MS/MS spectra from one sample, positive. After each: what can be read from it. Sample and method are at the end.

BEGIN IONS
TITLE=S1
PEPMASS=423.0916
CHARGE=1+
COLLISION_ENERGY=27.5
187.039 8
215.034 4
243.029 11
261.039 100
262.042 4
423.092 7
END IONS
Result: Ion C19H19O11+, likely [M+H]+ of C19H18O11; structure open. Class: Benzopyrans.
Annotated peaks: 187.039 C11H7O3+ | 215.034 C12H7O4+ | 243.029 C13H7O5+ | 261.039 C13H9O6+ | 423.092 C19H19O11+ (precursor)

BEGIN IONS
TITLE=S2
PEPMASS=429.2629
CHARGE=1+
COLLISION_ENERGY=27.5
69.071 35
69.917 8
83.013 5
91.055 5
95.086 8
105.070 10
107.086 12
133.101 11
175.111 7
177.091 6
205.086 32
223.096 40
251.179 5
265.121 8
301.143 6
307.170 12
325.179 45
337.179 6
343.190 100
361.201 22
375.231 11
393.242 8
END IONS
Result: The ion is C26H37O5+.
Annotated peaks: 69.071 C5H9+ | 83.013 C4H3O2+ | 91.055 C7H7+ | 95.086 C7H11+ | 105.070 C8H9+ | 107.086 C8H11+ | 133.101 C10H13+ | 175.111 C12H15O+ | 177.091 C11H13O2+ | 205.086 C12H13O3+ | 223.096 C12H15O4+ | 251.179 C19H23+ | 301.143 C18H21O4+ | 325.179 C21H25O3+ | 343.190 C21H27O4+ loss of C5H10O | 361.201 C21H29O5+ loss of C5H8 | 375.231 C26H31O2+ loss of 3 H2O | 393.242 C26H33O3+ loss of 2 H2O

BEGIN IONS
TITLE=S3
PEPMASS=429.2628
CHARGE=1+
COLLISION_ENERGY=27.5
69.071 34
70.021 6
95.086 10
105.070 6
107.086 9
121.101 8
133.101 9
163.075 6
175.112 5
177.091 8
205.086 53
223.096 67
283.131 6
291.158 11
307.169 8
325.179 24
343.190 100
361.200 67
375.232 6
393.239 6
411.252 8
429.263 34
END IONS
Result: The ion is C26H37O5+.
Annotated peaks: 69.071 C5H9+ | 95.086 C7H11+ | 105.070 C8H9+ | 107.086 C8H11+ | 121.101 C9H13+ | 133.101 C10H13+ | 163.075 C10H11O2+ | 175.112 C12H15O+ | 177.091 C11H13O2+ | 205.086 C12H13O3+ | 223.096 C12H15O4+ | 291.158 C17H23O4+ | 325.179 C21H25O3+ | 343.190 C21H27O4+ loss of C5H10O | 361.200 C21H29O5+ loss of C5H8 | 375.232 C26H31O2+ loss of 3 H2O | 411.252 C26H35O4+ loss of H2O | 429.263 C26H37O5+ (precursor)

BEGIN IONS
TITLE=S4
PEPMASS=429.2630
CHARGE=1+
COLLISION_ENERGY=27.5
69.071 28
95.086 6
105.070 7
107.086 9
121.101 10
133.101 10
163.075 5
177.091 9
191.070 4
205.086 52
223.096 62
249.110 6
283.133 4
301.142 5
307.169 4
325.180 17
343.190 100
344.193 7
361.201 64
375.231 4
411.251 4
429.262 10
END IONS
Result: The ion is C26H37O5+.
Annotated peaks: 69.071 C5H9+ | 95.086 C7H11+ | 105.070 C8H9+ | 107.086 C8H11+ | 121.101 C9H13+ | 133.101 C10H13+ | 163.075 C10H11O2+ | 177.091 C11H13O2+ | 205.086 C12H13O3+ | 223.096 C12H15O4+ | 325.180 C21H25O3+ | 343.190 C21H27O4+ loss of C5H10O | 361.201 C21H29O5+ loss of C5H8 | 375.231 C26H31O2+ loss of 3 H2O | 429.262 C26H37O5+ (precursor)

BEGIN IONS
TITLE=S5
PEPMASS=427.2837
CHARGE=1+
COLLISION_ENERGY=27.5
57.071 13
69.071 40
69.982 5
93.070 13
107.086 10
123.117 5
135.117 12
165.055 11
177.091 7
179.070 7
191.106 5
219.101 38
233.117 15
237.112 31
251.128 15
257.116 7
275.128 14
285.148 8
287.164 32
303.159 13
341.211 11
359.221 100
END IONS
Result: The ion is C27H39O4+.
Annotated peaks: 57.071 C4H9+ | 69.071 C5H9+ | 93.070 C7H9+ | 107.086 C8H11+ | 123.117 C9H15+ | 135.117 C10H15+ | 165.055 C9H9O3+ | 177.091 C11H13O2+ | 179.070 C10H11O3+ | 191.106 C12H15O2+ | 219.101 C13H15O3+ | 233.117 C14H17O3+ | 237.112 C13H17O4+ | 251.128 C14H19O4+ | 257.116 C16H17O3+ | 275.128 C16H19O4+ | 285.148 C18H21O3+ | 287.164 C18H23O3+ | 303.159 C18H23O4+ | 341.211 C22H29O3+ loss of C5H10O | 359.221 C22H31O4+ loss of C5H8

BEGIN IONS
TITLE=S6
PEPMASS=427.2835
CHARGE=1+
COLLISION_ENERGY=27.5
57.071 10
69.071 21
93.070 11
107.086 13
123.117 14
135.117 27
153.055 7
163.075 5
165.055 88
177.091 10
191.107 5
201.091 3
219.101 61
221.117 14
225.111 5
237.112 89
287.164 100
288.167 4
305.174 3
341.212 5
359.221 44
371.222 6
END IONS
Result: The ion is C27H39O4+.
Annotated peaks: 57.071 C4H9+ | 69.071 C5H9+ | 93.070 C7H9+ | 107.086 C8H11+ | 123.117 C9H15+ | 135.117 C10H15+ | 153.055 C8H9O3+ | 163.075 C10H11O2+ | 165.055 C9H9O3+ | 177.091 C11H13O2+ | 191.107 C12H15O2+ | 219.101 C13H15O3+ | 221.117 C13H17O3+ | 237.112 C13H17O4+ | 287.164 C18H23O3+ | 341.212 C22H29O3+ loss of C5H10O | 359.221 C22H31O4+ loss of C5H8 | 371.222 C23H31O4+ loss of C4H8

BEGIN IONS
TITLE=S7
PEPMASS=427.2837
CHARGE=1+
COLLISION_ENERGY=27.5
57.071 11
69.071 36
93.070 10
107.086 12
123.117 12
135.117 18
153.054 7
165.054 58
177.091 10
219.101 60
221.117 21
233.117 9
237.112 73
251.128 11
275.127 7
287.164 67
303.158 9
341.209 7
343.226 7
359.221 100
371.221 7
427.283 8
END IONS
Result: The ion is C27H39O4+.
Annotated peaks: 57.071 C4H9+ | 69.071 C5H9+ | 93.070 C7H9+ | 107.086 C8H11+ | 123.117 C9H15+ | 135.117 C10H15+ | 153.054 C8H9O3+ | 165.054 C9H9O3+ | 177.091 C11H13O2+ | 219.101 C13H15O3+ | 221.117 C13H17O3+ | 233.117 C14H17O3+ | 237.112 C13H17O4+ | 251.128 C14H19O4+ | 275.127 C16H19O4+ | 287.164 C18H23O3+ | 303.158 C18H23O4+ | 343.226 C22H31O3+ loss of C5H8O | 359.221 C22H31O4+ loss of C5H8 | 371.221 C23H31O4+ loss of C4H8 | 427.283 C27H39O4+ (precursor)

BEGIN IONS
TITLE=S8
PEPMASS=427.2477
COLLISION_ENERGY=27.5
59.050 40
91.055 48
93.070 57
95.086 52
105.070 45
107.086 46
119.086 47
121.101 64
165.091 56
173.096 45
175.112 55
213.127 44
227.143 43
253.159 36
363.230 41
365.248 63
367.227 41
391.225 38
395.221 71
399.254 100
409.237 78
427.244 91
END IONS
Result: No annotation.

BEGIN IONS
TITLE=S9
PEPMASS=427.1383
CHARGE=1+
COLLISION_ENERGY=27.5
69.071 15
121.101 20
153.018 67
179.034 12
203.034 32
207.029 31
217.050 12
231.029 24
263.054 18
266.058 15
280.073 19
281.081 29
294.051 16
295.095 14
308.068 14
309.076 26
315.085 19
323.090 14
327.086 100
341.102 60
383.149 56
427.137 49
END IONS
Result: The ion is C23H23O8+.
Annotated peaks: 69.071 C5H9+ | 121.101 C9H13+ | 153.018 C7H5O4+ | 179.034 C9H7O4+ | 203.034 C11H7O4+ | 207.029 C10H7O5+ | 217.050 C12H9O4+ | 231.029 C12H7O5+ | 263.054 C13H11O6+ | 266.058 C16H10O4+• | 280.073 C17H12O4+• | 281.081 C17H13O4+ | 308.068 C18H12O5+• | 309.076 C18H13O5+ | 327.086 C18H15O6+ | 341.102 C19H17O6+ loss of C4H6O2 | 383.149 C22H23O6+ loss of CO2 | 427.137 C23H23O8+ (precursor)

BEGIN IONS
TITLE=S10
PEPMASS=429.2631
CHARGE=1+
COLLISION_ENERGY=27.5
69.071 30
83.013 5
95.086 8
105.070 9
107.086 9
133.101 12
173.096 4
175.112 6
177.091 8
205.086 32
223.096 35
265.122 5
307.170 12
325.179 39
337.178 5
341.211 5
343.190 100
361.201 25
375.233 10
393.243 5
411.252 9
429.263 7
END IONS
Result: The ion is C26H37O5+.
Annotated peaks: 69.071 C5H9+ | 83.013 C4H3O2+ | 95.086 C7H11+ | 105.070 C8H9+ | 107.086 C8H11+ | 133.101 C10H13+ | 173.096 C12H13O+ | 175.112 C12H15O+ | 177.091 C11H13O2+ | 205.086 C12H13O3+ | 223.096 C12H15O4+ | 325.179 C21H25O3+ | 341.211 C22H29O3+ loss of C4H8O2 | 343.190 C21H27O4+ loss of C5H10O | 361.201 C21H29O5+ loss of C5H8 | 375.233 C26H31O2+ loss of 3 H2O | 393.243 C26H33O3+ loss of 2 H2O | 429.263 C26H37O5+ (precursor)

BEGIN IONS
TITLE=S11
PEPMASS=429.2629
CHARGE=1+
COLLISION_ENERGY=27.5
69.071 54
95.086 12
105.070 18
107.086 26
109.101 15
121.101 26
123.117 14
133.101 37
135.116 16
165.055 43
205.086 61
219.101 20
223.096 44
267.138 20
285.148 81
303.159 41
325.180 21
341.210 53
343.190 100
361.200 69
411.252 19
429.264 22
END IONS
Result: The ion is C26H37O5+.
Annotated peaks: 69.071 C5H9+ | 95.086 C7H11+ | 105.070 C8H9+ | 107.086 C8H11+ | 109.101 C8H13+ | 121.101 C9H13+ | 123.117 C9H15+ | 133.101 C10H13+ | 135.116 C10H15+ | 165.055 C9H9O3+ | 205.086 C12H13O3+ | 223.096 C12H15O4+ | 267.138 C18H19O2+ | 285.148 C18H21O3+ | 303.159 C18H23O4+ | 325.180 C21H25O3+ | 341.210 C22H29O3+ loss of C4H8O2 | 343.190 C21H27O4+ loss of C5H10O | 361.200 C21H29O5+ loss of C5H8 | 411.252 C26H35O4+ loss of H2O | 429.264 C26H37O5+ (precursor)

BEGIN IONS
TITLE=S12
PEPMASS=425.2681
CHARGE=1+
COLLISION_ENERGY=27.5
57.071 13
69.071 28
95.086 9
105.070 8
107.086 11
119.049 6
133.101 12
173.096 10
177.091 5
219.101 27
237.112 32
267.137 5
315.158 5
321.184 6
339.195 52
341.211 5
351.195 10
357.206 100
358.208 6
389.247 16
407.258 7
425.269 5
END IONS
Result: The ion is C27H37O4+.
Annotated peaks: 57.071 C4H9+ | 69.071 C5H9+ | 95.086 C7H11+ | 105.070 C8H9+ | 107.086 C8H11+ | 119.049 C8H7O+ | 133.101 C10H13+ | 173.096 C12H13O+ | 177.091 C11H13O2+ | 219.101 C13H15O3+ | 237.112 C13H17O4+ | 267.137 C18H19O2+ | 315.158 C19H23O4+ | 321.184 C22H25O2+ | 339.195 C22H27O3+ loss of C5H10O | 341.211 C22H29O3+ loss of C5H8O | 351.195 C23H27O3+ loss of C4H10O | 357.206 C22H29O4+ loss of C5H8 | 389.247 C27H33O2+ loss of 2 H2O | 407.258 C27H35O3+ loss of H2O | 425.269 C27H37O4+ (precursor)

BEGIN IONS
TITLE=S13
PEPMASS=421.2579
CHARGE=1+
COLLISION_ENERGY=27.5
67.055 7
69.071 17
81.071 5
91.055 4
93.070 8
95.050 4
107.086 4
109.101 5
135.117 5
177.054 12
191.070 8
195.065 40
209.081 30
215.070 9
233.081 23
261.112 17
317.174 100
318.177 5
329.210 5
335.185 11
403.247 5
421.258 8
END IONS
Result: Tentative composition C24H37O6+.
Annotated peaks: 67.055 C5H7+ | 69.071 C5H9+ | 81.071 C6H9+ | 91.055 C7H7+ | 93.070 C7H9+ | 95.050 C6H7O+ | 107.086 C8H11+ | 109.101 C8H13+ | 135.117 C10H15+ | 177.054 C10H9O3+ | 191.070 C11H11O3+ | 195.065 C10H11O4+ | 209.081 C11H13O4+ | 215.070 C13H11O3+ | 233.081 C13H13O4+ | 261.112 C15H17O4+ | 317.174 C19H25O4+ | 329.210 C21H29O3+ loss of C3H8O3 | 335.185 C19H27O5+ loss of C5H10O | 403.247 C24H35O5+ loss of H2O | 421.258 C24H37O6+ (precursor)

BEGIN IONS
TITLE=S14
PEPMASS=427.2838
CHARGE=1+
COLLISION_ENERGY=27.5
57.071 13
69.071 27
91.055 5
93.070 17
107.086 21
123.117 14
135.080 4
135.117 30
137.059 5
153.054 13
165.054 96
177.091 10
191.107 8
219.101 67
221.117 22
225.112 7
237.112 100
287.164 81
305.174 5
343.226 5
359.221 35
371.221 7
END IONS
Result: The ion is C27H39O4+.
Annotated peaks: 57.071 C4H9+ | 69.071 C5H9+ | 91.055 C7H7+ | 93.070 C7H9+ | 107.086 C8H11+ | 123.117 C9H15+ | 135.080 C9H11O+ | 135.117 C10H15+ | 137.059 C8H9O2+ | 153.054 C8H9O3+ | 165.054 C9H9O3+ | 177.091 C11H13O2+ | 191.107 C12H15O2+ | 219.101 C13H15O3+ | 221.117 C13H17O3+ | 225.112 C12H17O4+ | 237.112 C13H17O4+ | 287.164 C18H23O3+ | 305.174 C18H25O4+ | 343.226 C22H31O3+ loss of C5H8O | 359.221 C22H31O4+ loss of C5H8 | 371.221 C23H31O4+ loss of C4H8

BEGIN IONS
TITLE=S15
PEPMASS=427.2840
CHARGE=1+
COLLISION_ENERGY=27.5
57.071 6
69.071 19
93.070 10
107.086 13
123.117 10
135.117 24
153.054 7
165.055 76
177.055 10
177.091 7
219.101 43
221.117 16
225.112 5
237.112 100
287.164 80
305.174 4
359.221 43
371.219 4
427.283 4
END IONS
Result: The ion is C27H39O4+.
Annotated peaks: 57.071 C4H9+ | 69.071 C5H9+ | 93.070 C7H9+ | 107.086 C8H11+ | 123.117 C9H15+ | 135.117 C10H15+ | 153.054 C8H9O3+ | 165.055 C9H9O3+ | 177.055 C10H9O3+ | 177.091 C11H13O2+ | 219.101 C13H15O3+ | 221.117 C13H17O3+ | 225.112 C12H17O4+ | 237.112 C13H17O4+ | 287.164 C18H23O3+ | 359.221 C22H31O4+ loss of C5H8 | 427.283 C27H39O4+ (precursor)

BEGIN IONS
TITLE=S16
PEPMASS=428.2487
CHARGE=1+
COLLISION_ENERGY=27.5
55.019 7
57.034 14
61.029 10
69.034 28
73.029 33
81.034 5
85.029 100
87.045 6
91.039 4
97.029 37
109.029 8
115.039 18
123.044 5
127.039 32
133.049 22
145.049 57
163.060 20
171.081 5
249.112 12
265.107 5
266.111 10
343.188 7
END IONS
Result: Ion C18H38NO10+, likely [M+NH4]+ of C18H34O10; structure open. Class: Fatty Acyls.
Structure candidates for C18H34O10 [M+NH4]+, most likely first: 20% CCCCCCCOC1OC(COC2OCC(O)C(O)C2O)C(O)C(O)C1O (in silico) | 80% other
Annotated peaks: 55.019 C3H3O+ | 57.034 C3H5O+ | 61.029 C2H5O2+ | 69.034 C4H5O+ | 73.029 C3H5O2+ | 81.034 C5H5O+ | 85.029 C4H5O2+ | 87.045 C4H7O2+ | 91.039 C3H7O3+ | 97.029 C5H5O2+ | 109.029 C6H5O2+ | 115.039 C5H7O3+ | 123.044 C7H7O2+ | 127.039 C6H7O3+ | 133.049 C5H9O4+ | 145.049 C6H9O4+ | 163.060 C6H11O5+ | 171.081 C12H11O+

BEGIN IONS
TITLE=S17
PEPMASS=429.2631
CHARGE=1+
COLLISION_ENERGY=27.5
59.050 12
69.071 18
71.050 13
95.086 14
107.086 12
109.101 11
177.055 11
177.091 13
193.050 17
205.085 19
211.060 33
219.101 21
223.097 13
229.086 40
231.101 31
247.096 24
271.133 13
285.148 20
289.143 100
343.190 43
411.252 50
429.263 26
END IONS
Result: The ion is C26H37O5+.
Annotated peaks: 59.050 C3H7O+ | 69.071 C5H9+ | 71.050 C4H7O+ | 95.086 C7H11+ | 107.086 C8H11+ | 109.101 C8H13+ | 177.055 C10H9O3+ | 177.091 C11H13O2+ | 193.050 C10H9O4+ | 205.085 C12H13O3+ | 211.060 C10H11O5+ | 219.101 C13H15O3+ | 223.097 C12H15O4+ | 229.086 C14H13O3+ | 231.101 C14H15O3+ | 247.096 C14H15O4+ | 271.133 C17H19O3+ | 285.148 C18H21O3+ | 289.143 C17H21O4+ | 343.190 C21H27O4+ loss of C5H10O | 411.252 C26H35O4+ loss of H2O | 429.263 C26H37O5+ (precursor)

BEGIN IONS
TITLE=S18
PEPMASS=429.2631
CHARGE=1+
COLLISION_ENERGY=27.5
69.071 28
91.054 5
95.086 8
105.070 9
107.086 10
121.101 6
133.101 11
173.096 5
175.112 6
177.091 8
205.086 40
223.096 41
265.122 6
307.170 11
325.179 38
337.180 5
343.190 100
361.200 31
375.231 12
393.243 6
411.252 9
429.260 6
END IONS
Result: The ion is C26H37O5+.
Annotated peaks: 69.071 C5H9+ | 91.054 C7H7+ | 95.086 C7H11+ | 105.070 C8H9+ | 107.086 C8H11+ | 121.101 C9H13+ | 133.101 C10H13+ | 173.096 C12H13O+ | 175.112 C12H15O+ | 177.091 C11H13O2+ | 205.086 C12H13O3+ | 223.096 C12H15O4+ | 325.179 C21H25O3+ | 343.190 C21H27O4+ loss of C5H10O | 361.200 C21H29O5+ loss of C5H8 | 375.231 C26H31O2+ loss of 3 H2O | 393.243 C26H33O3+ loss of 2 H2O | 429.260 C26H37O5+ (precursor)

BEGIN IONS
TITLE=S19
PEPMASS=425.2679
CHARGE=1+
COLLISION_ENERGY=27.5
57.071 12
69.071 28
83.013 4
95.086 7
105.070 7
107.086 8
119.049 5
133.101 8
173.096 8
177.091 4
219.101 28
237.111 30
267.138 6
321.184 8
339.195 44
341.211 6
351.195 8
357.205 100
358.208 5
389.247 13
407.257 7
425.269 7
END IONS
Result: The ion is C27H37O4+.
Annotated peaks: 57.071 C4H9+ | 69.071 C5H9+ | 83.013 C4H3O2+ | 95.086 C7H11+ | 105.070 C8H9+ | 107.086 C8H11+ | 119.049 C8H7O+ | 133.101 C10H13+ | 173.096 C12H13O+ | 177.091 C11H13O2+ | 219.101 C13H15O3+ | 237.111 C13H17O4+ | 267.138 C18H19O2+ | 321.184 C22H25O2+ | 339.195 C22H27O3+ loss of C5H10O | 341.211 C22H29O3+ loss of C5H8O | 351.195 C23H27O3+ loss of C4H10O | 357.205 C22H29O4+ loss of C5H8 | 389.247 C27H33O2+ loss of 2 H2O | 425.269 C27H37O4+ (precursor)

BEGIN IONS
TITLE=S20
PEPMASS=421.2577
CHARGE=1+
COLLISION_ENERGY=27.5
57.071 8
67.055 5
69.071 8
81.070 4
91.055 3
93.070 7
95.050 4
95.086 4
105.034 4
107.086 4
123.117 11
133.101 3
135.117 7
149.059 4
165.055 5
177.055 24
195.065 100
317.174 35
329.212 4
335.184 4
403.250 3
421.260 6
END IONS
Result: The ion is C24H37O6+.
Annotated peaks: 57.071 C4H9+ | 67.055 C5H7+ | 69.071 C5H9+ | 81.070 C6H9+ | 93.070 C7H9+ | 105.034 C7H5O+ | 107.086 C8H11+ | 123.117 C9H15+ | 135.117 C10H15+ | 165.055 C9H9O3+ | 177.055 C10H9O3+ | 195.065 C10H11O4+ | 317.174 C19H25O4+ | 421.260 C24H37O6+ (precursor)

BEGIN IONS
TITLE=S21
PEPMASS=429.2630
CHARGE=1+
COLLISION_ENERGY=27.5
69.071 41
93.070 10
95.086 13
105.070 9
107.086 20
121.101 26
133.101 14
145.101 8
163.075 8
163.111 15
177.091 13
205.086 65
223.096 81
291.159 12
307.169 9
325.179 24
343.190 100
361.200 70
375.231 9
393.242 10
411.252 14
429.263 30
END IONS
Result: The ion is C26H37O5+.
Annotated peaks: 69.071 C5H9+ | 93.070 C7H9+ | 95.086 C7H11+ | 105.070 C8H9+ | 107.086 C8H11+ | 121.101 C9H13+ | 133.101 C10H13+ | 145.101 C11H13+ | 163.075 C10H11O2+ | 163.111 C11H15O+ | 177.091 C11H13O2+ | 205.086 C12H13O3+ | 223.096 C12H15O4+ | 291.159 C17H23O4+ | 325.179 C21H25O3+ | 343.190 C21H27O4+ loss of C5H10O | 361.200 C21H29O5+ loss of C5H8 | 375.231 C26H31O2+ loss of 3 H2O | 393.242 C26H33O3+ loss of 2 H2O | 411.252 C26H35O4+ loss of H2O | 429.263 C26H37O5+ (precursor)

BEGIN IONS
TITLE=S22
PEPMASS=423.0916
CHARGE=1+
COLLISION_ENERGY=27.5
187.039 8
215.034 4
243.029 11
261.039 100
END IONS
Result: Ion C19H19O11+, likely [M+H]+ of C19H18O11; structure open. Class: Benzopyrans.
Annotated peaks: 187.039 C11H7O3+ | 215.034 C12H7O4+ | 243.029 C13H7O5+ | 261.039 C13H9O6+

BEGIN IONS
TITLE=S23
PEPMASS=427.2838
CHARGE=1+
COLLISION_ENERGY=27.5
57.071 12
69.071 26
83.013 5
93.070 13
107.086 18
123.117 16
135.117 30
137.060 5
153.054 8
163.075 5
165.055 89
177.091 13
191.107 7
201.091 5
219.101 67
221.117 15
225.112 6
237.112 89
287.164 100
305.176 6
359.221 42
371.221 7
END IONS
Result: The ion is C27H39O4+.
Annotated peaks: 57.071 C4H9+ | 69.071 C5H9+ | 83.013 C4H3O2+ | 93.070 C7H9+ | 107.086 C8H11+ | 123.117 C9H15+ | 135.117 C10H15+ | 137.060 C8H9O2+ | 153.054 C8H9O3+ | 163.075 C10H11O2+ | 165.055 C9H9O3+ | 177.091 C11H13O2+ | 191.107 C12H15O2+ | 201.091 C13H13O2+ | 219.101 C13H15O3+ | 221.117 C13H17O3+ | 225.112 C12H17O4+ | 237.112 C13H17O4+ | 287.164 C18H23O3+ | 305.176 C18H25O4+ | 359.221 C22H31O4+ loss of C5H8 | 371.221 C23H31O4+ loss of C4H8

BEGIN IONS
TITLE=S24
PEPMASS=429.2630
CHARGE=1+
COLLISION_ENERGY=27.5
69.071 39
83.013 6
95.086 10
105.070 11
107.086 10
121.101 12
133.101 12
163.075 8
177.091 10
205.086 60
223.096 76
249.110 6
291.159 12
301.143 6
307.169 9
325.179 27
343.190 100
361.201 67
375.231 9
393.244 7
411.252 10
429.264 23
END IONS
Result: The ion is C26H37O5+.
Annotated peaks: 69.071 C5H9+ | 83.013 C4H3O2+ | 95.086 C7H11+ | 105.070 C8H9+ | 107.086 C8H11+ | 121.101 C9H13+ | 133.101 C10H13+ | 163.075 C10H11O2+ | 177.091 C11H13O2+ | 205.086 C12H13O3+ | 223.096 C12H15O4+ | 291.159 C17H23O4+ | 301.143 C18H21O4+ | 325.179 C21H25O3+ | 343.190 C21H27O4+ loss of C5H10O | 361.201 C21H29O5+ loss of C5H8 | 375.231 C26H31O2+ loss of 3 H2O | 393.244 C26H33O3+ loss of 2 H2O | 411.252 C26H35O4+ loss of H2O | 429.264 C26H37O5+ (precursor)

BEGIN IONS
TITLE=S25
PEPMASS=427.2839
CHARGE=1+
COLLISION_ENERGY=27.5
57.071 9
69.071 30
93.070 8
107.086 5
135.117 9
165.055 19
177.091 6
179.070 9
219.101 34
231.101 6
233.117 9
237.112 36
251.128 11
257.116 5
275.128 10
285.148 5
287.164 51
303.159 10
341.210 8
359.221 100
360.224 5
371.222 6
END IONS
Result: The ion is C27H39O4+.
Annotated peaks: 57.071 C4H9+ | 69.071 C5H9+ | 93.070 C7H9+ | 107.086 C8H11+ | 135.117 C10H15+ | 165.055 C9H9O3+ | 177.091 C11H13O2+ | 179.070 C10H11O3+ | 219.101 C13H15O3+ | 231.101 C14H15O3+ | 233.117 C14H17O3+ | 237.112 C13H17O4+ | 251.128 C14H19O4+ | 275.128 C16H19O4+ | 285.148 C18H21O3+ | 287.164 C18H23O3+ | 303.159 C18H23O4+ | 359.221 C22H31O4+ loss of C5H8 | 371.222 C23H31O4+ loss of C4H8

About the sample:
Source given for the study: Hypericum longistylum
Mass spectrometer: Q Exactive
Data set: Reference metabolome of Hypericum longistylum, several tissues, redundant spectra removed
